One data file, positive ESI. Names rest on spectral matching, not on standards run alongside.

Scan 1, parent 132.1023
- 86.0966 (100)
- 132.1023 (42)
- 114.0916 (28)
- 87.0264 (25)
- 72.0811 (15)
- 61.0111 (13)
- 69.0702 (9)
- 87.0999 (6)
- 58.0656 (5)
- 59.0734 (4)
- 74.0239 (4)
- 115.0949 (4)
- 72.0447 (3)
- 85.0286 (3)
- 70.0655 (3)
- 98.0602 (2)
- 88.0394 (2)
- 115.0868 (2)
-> Composition C6H14NO2+; not identified further. Possibly formed in the source. Confidence 1.00. Retention time: 0.3 min.
Annotated peaks: 58.0656 = C3H8N+ (loss of C3H6O2) | 69.0702 = C5H9+ (loss of CH5NO2) | 72.0811 = C4H10N+ (loss of C2H4O2) | 86.0966 = C5H12N+ (loss of CH2O2) | 114.0916 = C6H12NO+ (loss of H2O) | 132.1023 = C6H14NO2+ (precursor)

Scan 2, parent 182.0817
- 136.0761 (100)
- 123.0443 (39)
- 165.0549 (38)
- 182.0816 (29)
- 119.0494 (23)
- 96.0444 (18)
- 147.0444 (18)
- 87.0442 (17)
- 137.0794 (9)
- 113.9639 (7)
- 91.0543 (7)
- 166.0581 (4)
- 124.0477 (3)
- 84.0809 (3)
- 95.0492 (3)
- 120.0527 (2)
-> [M+H]+ of Tyrosine (C9H11NO3); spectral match. NC(Cc1ccc(O)cc1)C(=O)O. Retention time: 0.3 min.
Annotated peaks: 91.0543 = C7H7+ (loss of C2H5NO3) | 95.0492 = C6H7O+ (loss of C3H5NO2) | 119.0494 = C8H7O+ (loss of CH5NO2) | 123.0443 = C7H7O2+ (loss of C2H5NO) | 136.0761 = C8H10NO+ (loss of CH2O2) | 147.0444 = C9H7O2+ (loss of H2O + NH3) | 165.0549 = C9H9O3+ (loss of NH3) | 182.0816 = C9H12NO3+ (precursor)

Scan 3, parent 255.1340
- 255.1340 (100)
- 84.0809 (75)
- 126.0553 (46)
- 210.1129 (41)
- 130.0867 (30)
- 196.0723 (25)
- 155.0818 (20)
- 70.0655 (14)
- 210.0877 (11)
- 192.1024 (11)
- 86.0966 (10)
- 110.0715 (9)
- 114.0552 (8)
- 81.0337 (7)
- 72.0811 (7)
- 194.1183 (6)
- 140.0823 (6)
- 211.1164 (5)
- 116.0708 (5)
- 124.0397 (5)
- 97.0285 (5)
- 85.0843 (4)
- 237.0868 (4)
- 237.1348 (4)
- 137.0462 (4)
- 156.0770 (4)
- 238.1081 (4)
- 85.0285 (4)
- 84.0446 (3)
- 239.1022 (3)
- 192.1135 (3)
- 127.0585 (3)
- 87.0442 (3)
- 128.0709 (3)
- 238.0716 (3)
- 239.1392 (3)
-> Ion C12H19N2O4+, likely [M+H]+ of C12H18N2O4; structure open. Class: Carboxylic acids and derivatives. Confidence 0.73. Retention time: 0.3 min.
Chance of each structure for C12H18N2O4 [M+H]+: Pyridosine, Cc1cc(=O)c(O)cn1CCCCC(N)C(=O)O: 0.17 | Furosine, NC(CCCCNCC(=O)c1ccco1)C(=O)O: 0.06 | other: 0.77
Annotated peaks: 70.0655 = C4H8N+ | 72.0811 = C4H10N+ | 81.0337 = C5H5O+ | 84.0446 = C4H6NO+ | 84.0809 = C5H10N+ | 85.0285 = C4H5O2+ | 86.0966 = C5H12N+ | 87.0442 = C4H7O2+ | 97.0285 = C5H5O2+ | 114.0552 = C5H8NO2+ | 116.0708 = C5H10NO2+ | 124.0397 = C6H6NO2+ | 126.0553 = C6H8NO2+ | 128.0709 = C6H10NO2+ | 130.0867 = C6H12NO2+ | 155.0818 = C7H11N2O2+ | 192.1024 = C11H14NO2+ (loss of CH5NO2) | 194.1183 = C11H16NO2+ (loss of CH3NO2) | 210.1129 = C11H16NO3+ (loss of CH3NO) | 238.1081 = C12H16NO4+ (loss of NH3) | 239.1022 = C11H15N2O4+ (loss of CH4) | 255.1340 = C12H19N2O4+ (precursor)

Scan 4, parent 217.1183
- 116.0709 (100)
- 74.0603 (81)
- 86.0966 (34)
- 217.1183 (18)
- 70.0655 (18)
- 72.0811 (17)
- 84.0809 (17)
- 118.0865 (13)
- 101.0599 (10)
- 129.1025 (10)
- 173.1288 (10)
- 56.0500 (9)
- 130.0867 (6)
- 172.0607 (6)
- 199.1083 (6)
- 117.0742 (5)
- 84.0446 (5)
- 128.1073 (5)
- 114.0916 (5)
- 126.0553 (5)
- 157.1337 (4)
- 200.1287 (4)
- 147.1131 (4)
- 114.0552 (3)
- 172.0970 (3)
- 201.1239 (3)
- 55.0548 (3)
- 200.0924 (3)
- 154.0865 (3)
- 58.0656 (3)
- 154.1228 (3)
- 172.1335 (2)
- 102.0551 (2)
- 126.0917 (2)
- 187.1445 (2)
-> Level 3: C9H16N2O4 | [M+H]+ | H-thr-pro-oh or isomer | CC(O)C(N)C(=O)N1CCCC1C(=O)O. Retention time: 0.3 min.
Annotated peaks: 56.0500 = C3H6N+ | 58.0656 = C3H8N+ | 70.0655 = C4H8N+ | 72.0811 = C4H10N+ | 74.0603 = C3H8NO+ | 84.0446 = C4H6NO+ | 84.0809 = C5H10N+ | 86.0966 = C5H12N+ | 102.0551 = C4H8NO2+ | 114.0552 = C5H8NO2+ | 114.0916 = C6H12NO+ | 116.0709 = C5H10NO2+ | 126.0553 = C6H8NO2+ (loss of C3H9NO2) | 126.0917 = C7H12NO+ (loss of C2H5NO3) | 129.1025 = C6H13N2O+ (loss of C3H4O3) | 130.0867 = C6H12NO2+ (loss of C3H5NO2) | 147.1131 = C6H15N2O2+ (loss of C3H2O2) | 154.0865 = C8H12NO2+ (loss of CH5NO2) | 172.0607 = C7H10NO4+ (loss of C2H7N) | 172.0970 = C8H14NO3+ (loss of CH3NO) | 199.1083 = C9H15N2O3+ (loss of H2O) | 217.1183 = C9H17N2O4+ (precursor)

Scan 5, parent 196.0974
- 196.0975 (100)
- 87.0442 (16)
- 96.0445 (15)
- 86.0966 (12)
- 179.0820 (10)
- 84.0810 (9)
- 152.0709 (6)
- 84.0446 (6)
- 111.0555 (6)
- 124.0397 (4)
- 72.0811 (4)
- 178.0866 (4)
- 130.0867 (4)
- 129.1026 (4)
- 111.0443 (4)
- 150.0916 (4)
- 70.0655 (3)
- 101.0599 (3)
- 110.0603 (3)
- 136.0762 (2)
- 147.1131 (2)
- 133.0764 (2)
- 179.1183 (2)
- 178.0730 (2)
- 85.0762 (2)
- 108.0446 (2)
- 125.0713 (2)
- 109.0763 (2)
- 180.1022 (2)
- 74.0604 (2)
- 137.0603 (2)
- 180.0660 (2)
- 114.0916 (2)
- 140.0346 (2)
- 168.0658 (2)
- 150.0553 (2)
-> Tentative composition C10H14NO3+. Confidence 0.64. Retention time: 0.3 min.
Annotated peaks: 70.0655 = C4H8N+ | 72.0811 = C4H10N+ | 74.0604 = C3H8NO+ | 84.0446 = C4H6NO+ | 84.0810 = C5H10N+ | 87.0442 = C4H7O2+ | 96.0445 = C5H6NO+ | 101.0599 = C5H9O2+ (loss of C5H5NO) | 108.0446 = C6H6NO+ (loss of C4H8O2) | 110.0603 = C6H8NO+ (loss of C4H6O2) | 111.0443 = C6H7O2+ (loss of C4H7NO) | 114.0916 = C6H12NO+ (loss of C4H2O2) | 124.0397 = C6H6NO2+ (loss of C4H8O) | 130.0867 = C6H12NO2+ (loss of C4H2O) | 136.0762 = C8H10NO+ (loss of C2H4O2) | 137.0603 = C8H9O2+ (loss of C2H5NO) | 140.0346 = C6H6NO3+ (loss of C4H8) | 150.0553 = C8H8NO2+ (loss of C2H6O) | 150.0916 = C9H12NO+ (loss of CH2O2) | 152.0709 = C8H10NO2+ (loss of C2H4O) | 168.0658 = C8H10NO3+ (loss of C2H4) | 178.0866 = C10H12NO2+ (loss of H2O) | 180.0660 = C9H10NO3+ (loss of CH4) | 196.0975 = C10H14NO3+ (precursor)

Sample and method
Organism or sample type: Homo sapiens
Acquired on: Q Exactive
Preparation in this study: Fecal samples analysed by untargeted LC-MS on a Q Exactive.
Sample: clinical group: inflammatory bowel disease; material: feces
Study: IBD Stool Samples Metabolomics
MassIVE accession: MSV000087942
